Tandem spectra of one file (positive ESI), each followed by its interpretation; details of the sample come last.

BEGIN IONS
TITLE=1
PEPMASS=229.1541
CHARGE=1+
83.085 63 C6H11+
84.044 185 C4H6NO+
100.112 999 C6H14N+
130.050 328 C5H8NO3+ (C6H13N lost)
183.149 212 C10H19N2O+ (CH2O2 lost)
212.128 656 C11H18NO3+ (NH3 lost)
229.154 261 precursor
END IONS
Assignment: Ion C11H21N2O3+, likely [M+H]+ of C11H20N2O3; structure open. Likely class: Carboxylic acids and derivatives. Observed at 3.7 min.
Ranked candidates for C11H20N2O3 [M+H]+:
2-amino-5-(cyclohexylamino)-5-oxopentanoic acid, NC(CCC(=O)NC1CCCCC1)C(=O)O (0.49)
none of these (0.51)

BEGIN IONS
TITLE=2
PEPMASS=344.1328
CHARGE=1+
69.033 22
70.065 23
72.081 24
85.028 165 C4H5O2+
89.060 240 C4H9O2+
97.028 26
116.070 30
127.039 40
133.086 125 C6H13O3+
134.081 34
145.049 51 C6H9O4+
147.044 999 C9H7O2+
165.054 584 C9H9O3+
177.112 21
END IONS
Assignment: Ion C15H22NO8+, likely [M+NH4]+ of C15H18O8; structure open. Likely class: Organooxygen compounds. Observed at 3.8 min.
Ranked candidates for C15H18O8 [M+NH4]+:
O=C(O)C=Cc1ccc(OC2OC(CO)C(O)C(O)C2O)cc1 (0.30)
Coumaroyl Hexoside, O=C(C=Cc1ccc(O)cc1)OC1OC(CO)C(O)C(O)C1O (0.08)
O=C(O)C=Cc1ccccc1OC1OC(CO)C(O)C(O)C1O (0.05)
none of these (0.57)

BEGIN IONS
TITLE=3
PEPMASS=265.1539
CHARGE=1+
55.054 21
72.081 999 C4H10N+ (*CCCCN)
86.096 35
120.080 86 C8H10N+
145.028 74 C9H5O2+
166.086 107 C9H12NO2+ (C5H9NO lost)
177.054 646 C10H9O3+ feruloyl acylium
265.154 22 precursor
END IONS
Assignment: Best structure, with high confidence: Feruloylputrescine, COc1cc(C=CC(=O)NCCCCN)ccc1O (C14H20N2O3, [M+H]+). Likely class: Cinnamic acids and derivatives. Observed at 3.8 min.
Ranked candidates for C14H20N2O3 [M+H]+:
Feruloylputrescine, COc1cc(C=CC(=O)NCCCCN)ccc1O (0.93)
none of these (0.07)

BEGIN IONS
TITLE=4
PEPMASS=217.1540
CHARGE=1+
71.085 103 C5H11+
84.044 216 C4H6NO+
88.112 999 C5H14N+
130.050 150 C5H8NO3+ (C5H13N lost)
171.149 181 C9H19N2O+ (CH2O2 lost)
200.128 672 C10H18NO3+ (NH3 lost)
217.155 88 precursor
END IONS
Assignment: Ion C10H21N2O3+, likely [M+H]+ of C10H20N2O3; structure open. Likely class: Carboxylic acids and derivatives. Observed at 3.9 min.
Ranked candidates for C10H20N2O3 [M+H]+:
2-amino-5-oxo-5-(pentylamino)pentanoic acid, CCCCCNC(=O)CCC(N)C(=O)O (0.17)
CC(C)CCNC(=O)CCC(N)C(=O)O (in silico) (0.08)
2-amino-5-(2-methylbutylamino)-5-oxopentanoic acid, CCC(C)CNC(=O)CCC(N)C(=O)O (in silico) (0.05)
none of these (0.70)

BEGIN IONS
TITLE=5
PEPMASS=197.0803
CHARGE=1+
123.044 82 C7H7O2+ (C3H6O2 lost)
140.046 490 C7H8O3+•
155.070 999 C8H11O3+ (C2H2O lost)
173.080 27
197.080 142 precursor
END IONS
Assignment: Ion formula C10H13O4+; adduct and structure open. Likely class: Organooxygen compounds. Observed at 4.0 min.

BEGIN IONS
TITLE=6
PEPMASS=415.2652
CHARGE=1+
70.065 75 C4H8N+
86.096 999 C5H12N+
112.087 27
114.055 23
115.086 52 C5H11N2O+
120.081 31
129.102 23
130.086 198 C6H12NO2+
147.112 41 C6H15N2O2+
156.113 260 C7H14N3O+
163.039 26
172.108 567 C7H14N3O2+
189.134 53 C7H17N4O2+
227.138 51 C11H19N2O3+
253.166 20
285.191 369 C13H25N4O3+
302.217 25
397.257 35
415.265 707 precursor
END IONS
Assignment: Ion C18H35N6O5+, likely [M+H]+ of C18H34N6O5; structure open. Likely class: Polypeptides. Observed at 4.0 min.

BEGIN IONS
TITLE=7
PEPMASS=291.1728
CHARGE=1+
84.081 250 C5H10N+
132.084 999 C6H14NS+
273.195 144
291.173 33 precursor
END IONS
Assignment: Ion C13H27N2O3S+, likely [M+H]+ of C13H26N2O3S; structure open. Likely class: Carboxylic acids and derivatives. Observed at 4.0 min.

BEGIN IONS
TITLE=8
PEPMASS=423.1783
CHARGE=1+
78.037 53 C2H8NS+
85.028 39
86.096 31
88.021 27
102.037 113 C4H8NS+
103.039 84 C4H7O3+
114.037 33
114.055 20
120.047 56 C4H10NOS+
126.055 83 C6H8NO2+
127.039 39
131.063 158 C5H11N2S+
132.047 77 C5H10NOS+
143.117 33
149.074 999 C5H13N2OS+
154.086 53 C8H12NO2+
159.058 35
171.113 36
175.053 74
180.065 313 C9H10NO3+
182.081 34
184.096 50 C9H14NO3+
198.076 85 C9H12NO4+
216.087 42 C9H14NO5+
222.079 27
231.116 81 C10H19N2O2S+
233.095 20
257.095 36
261.126 72 C11H21N2O3S+
275.105 44 C11H19N2O4S+
293.116 494 C11H21N2O5S+
303.136 23
379.134 38
405.168 351 C17H29N2O7S+ (H2O lost)
END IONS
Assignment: Ion C17H31N2O8S+, likely [M+H]+ of C17H30N2O8S; structure open. Observed at 4.0 min.
Ranked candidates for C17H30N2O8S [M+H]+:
CC(C)(CO)C(O)C(=O)NCCC(=O)NCCSC(=O)CC(O)CCC(=O)O (0.11)
CC(O)(CC(=O)O)CC(=O)SCCNC(=O)CCNC(=O)C(O)C(C)(C)CO (in silico) (0.05)
none of these (0.84)

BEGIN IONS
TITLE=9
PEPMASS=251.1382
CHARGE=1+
84.044 195 C4H6NO+
105.070 999 C8H9+
122.096 643 C8H12N+
130.050 85 C5H8NO3+
163.038 32
205.133 108 C12H17N2O+ (CH2O2 lost)
234.112 550 C13H16NO3+ (NH3 lost)
251.138 36 precursor
END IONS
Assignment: Ion C13H19N2O3+, likely [M+H]+ of C13H18N2O3; structure open. Observed at 4.0 min.
Ranked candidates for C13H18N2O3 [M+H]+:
2-amino-5-oxo-5-(2-phenylethylamino)pentanoic acid, NC(CCC(=O)NCCc1ccccc1)C(=O)O (in silico) (0.23)
none of these (0.77)

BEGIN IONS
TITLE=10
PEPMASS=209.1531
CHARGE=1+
55.054 225 C4H7+
59.049 30
67.054 29
69.033 33
69.070 26
71.049 20
81.070 52 C6H9+
83.049 516 C5H7O+
83.085 530 C6H11+
84.959 20
85.065 29
93.070 58 C7H9+
95.049 44 C6H7O+
95.085 69 C7H11+
97.065 101 C6H9O+
97.101 99 C7H13+
107.085 186 C8H11+
109.065 116 C7H9O+
109.101 303 C8H13+
111.080 112 C7H11O+ (C6H10O lost)
113.096 25
121.101 84 C9H13+ (C4H8O2 lost)
123.116 144 C9H15+ (C4H6O2 lost)
125.096 134 C8H13O+ (C5H8O lost)
131.085 21
133.101 132 C10H13+ (C3H8O2 lost)
149.132 112 C11H17+ (C2H4O2 lost)
151.111 644 C10H15O+ (C3H6O lost)
153.091 52 C9H13O2+ (C4H8 lost)
167.143 999 C11H19O+ (C2H2O lost)
173.132 57 C13H17+ (2 H2O lost)
191.142 39
209.153 209 precursor
END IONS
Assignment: Ion formula C13H21O2+; adduct and structure open. Observed at 4.1 min.

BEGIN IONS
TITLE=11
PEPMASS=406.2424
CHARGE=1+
55.054 44 C4H7+
81.070 38
83.049 144 C5H7O+
83.085 132 C6H11+
85.028 106 C4H5O2+
93.070 53 C7H9+
95.049 70 C6H7O+
95.085 55 C7H11+
97.065 149 C6H9O+
99.044 42 C5H7O2+
105.070 46 C8H9+
107.085 145 C8H11+
109.065 189 C7H9O+
109.101 260 C8H13+
111.080 38
115.075 63 C6H11O2+
119.085 38
121.101 169 C9H13+
123.116 68 C9H15+
125.096 72 C8H13O+
131.085 64 C10H11+
133.101 436 C10H13+
135.080 70 C9H11O+
145.049 37
147.116 208 C11H15+
149.132 157 C11H17+
151.111 439 C10H15O+
153.091 189 C9H13O2+
163.148 87 C12H19+
165.127 38
167.143 589 C11H19O+
173.132 450 C13H17+
175.148 90 C13H19+
191.143 388 C13H19O+
209.153 999 C13H21O2+
227.163 86 C13H23O3+
END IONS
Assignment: Ion C19H36NO8+, likely [M+NH4]+ of C19H32O8; structure open. Likely class: Prenol lipids. Observed at 4.1 min.

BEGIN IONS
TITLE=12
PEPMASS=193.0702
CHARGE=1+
67.054 139 C5H7+
69.033 501 C4H5O+
83.049 331 C5H7O+
85.028 40 C4H5O2+
93.033 157 C6H5O+
95.049 841 C6H7O+ (CH6O5 lost)
97.028 37 C5H5O2+ (C2H8O4 lost)
101.059 41 C5H9O2+ (C2H4O4 lost)
111.044 900 C6H7O2+ (CH6O4 lost)
115.039 30 C5H7O3+ (C2H6O3 lost)
121.028 105 C7H5O2+ (H8O4 lost)
123.044 38
129.054 999 C6H9O3+ (CH2O2 + H2O lost)
137.036 48
139.039 388 C7H7O3+ (3 H2O lost)
147.065 391 C6H11O4+ (CH2O2 lost)
157.049 170 C7H9O4+ (2 H2O lost)
161.059 48
END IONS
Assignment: [M+H]+, C7H12O6, O=C(O)C1(O)CC(O)C(O)C(O)C1, Quinic acid [level 2]. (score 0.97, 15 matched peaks). Observed at 4.2 min.

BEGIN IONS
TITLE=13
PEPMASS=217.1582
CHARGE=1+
67.002 22
69.070 67 C5H9+
84.044 33
88.112 202
95.085 34
105.070 76 C8H9+
117.069 24
119.085 40 C9H11+ (C6H10O lost)
121.064 25
121.101 24
128.062 21
129.070 187 C10H9+ (C5H12O lost)
130.032 20
130.050 21
131.085 33
133.101 37
135.080 32
142.078 108 C11H10+•
143.085 466 C11H11+ (C4H10O lost)
145.101 225 C11H13+ (C4H8O lost)
147.080 22
149.096 22
156.093 63
157.101 999 C12H13+ (C3H8O lost)
159.116 201 C12H15+ (C3H6O lost)
163.038 21
170.109 76
171.116 309 C13H15+ (C2H6O lost)
173.133 21
184.125 34
199.148 700 C15H19+ (H2O lost)
200.128 144
217.158 257 precursor
END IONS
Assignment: Ion formula C15H21O+; adduct and structure open. Observed at 4.2 min.

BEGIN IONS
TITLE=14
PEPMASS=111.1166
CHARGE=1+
53.002 20
55.054 152 C4H7+ (C4H8 lost)
56.965 80
60.045 42
69.070 999 C5H9+ (C3H6 lost)
77.013 28
79.018 44
83.049 40
83.085 30
87.004 49
88.004 63
88.023 87
97.009 43
97.028 24
END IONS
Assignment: Ion formula C8H15+; adduct and structure open. Observed at 4.2 min.

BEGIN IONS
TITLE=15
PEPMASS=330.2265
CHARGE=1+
76.076 102 C3H10NO+
81.070 50 C6H9+
84.081 28
115.039 45 C5H7O3+
116.107 999 C6H14NO+
123.117 281 C9H15+
142.122 37
330.227 155 precursor
END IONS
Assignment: Ion C17H32NO5+, likely [M+H]+ of C17H31NO5; structure open. Likely class: Fatty Acyls. Observed at 4.4 min.
Ranked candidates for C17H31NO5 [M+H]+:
COCCN1C(C)(C)CC(OC(=O)CCCC(=O)O)CC1(C)C (in silico) (0.09)
COCCN1C(C)(C)CC(OC(=O)CCC(=O)OC)CC1(C)C (in silico) (0.06)
none of these (0.85)

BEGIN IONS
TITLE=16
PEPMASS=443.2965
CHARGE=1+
60.056 46
70.065 116 C4H8N+
86.096 999 C5H12N+
112.087 61 C5H10N3+
115.086 82 C5H11N2O+
116.070 85 C5H10NO2+
128.107 143 C7H14NO+
156.113 252 C7H14N3O+
158.092 158 C6H12N3O2+
175.119 733 C6H15N4O2+
205.015 31
228.170 33
271.176 420 C12H23N4O3+
288.203 39
443.296 719 precursor
END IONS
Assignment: Ion C20H39N6O5+, likely [M+H]+ of C20H38N6O5; structure open. Observed at 4.4 min.
Ranked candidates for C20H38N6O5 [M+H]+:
Leupeptin acid, CC(=O)NC(CC(C)C)C(=O)NC(CC(C)C)C(=O)NC(CCCN=C(N)N)C(=O)O (0.30)
none of these (0.70)

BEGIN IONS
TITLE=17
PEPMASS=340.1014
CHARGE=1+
69.033 56 C4H5O+
81.033 24
85.028 279 C4H5O2+
87.008 61 C3H3O3+
91.054 23
97.028 101 C5H5O2+
99.044 33
105.018 261 C3H5O4+
109.028 64 C6H5O2+
119.049 63 C8H7O+
125.096 36
127.039 237 C6H7O3+
136.062 64
143.106 53
145.049 88 C6H9O4+
147.044 333 C9H7O2+
148.047 280
159.029 50 C6H7O5+
175.039 656 C10H7O3+
207.065 999 C11H11O4+
231.051 27
END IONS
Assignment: Ion formula C15H18NO8+; adduct and structure open. Observed at 4.4 min.

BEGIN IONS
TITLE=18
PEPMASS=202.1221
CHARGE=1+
65.005 33
93.070 67 C7H9+
131.049 999 C9H7O+ (C4H9N lost)
138.127 149
153.068 40
160.120 38
202.123 809 precursor
END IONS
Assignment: Ion formula C13H16NO+; adduct and structure open. Observed at 4.5 min.

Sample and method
Organism or sample type: Nicotiana benthamiana
Instrument: Q Exactive
Preparation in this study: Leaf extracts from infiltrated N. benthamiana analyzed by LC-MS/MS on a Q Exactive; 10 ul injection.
Material: leaf
Treatment: cinnamic acid-d6 injection
Genotype: expressing PmSPS1 and PmSPS2
Data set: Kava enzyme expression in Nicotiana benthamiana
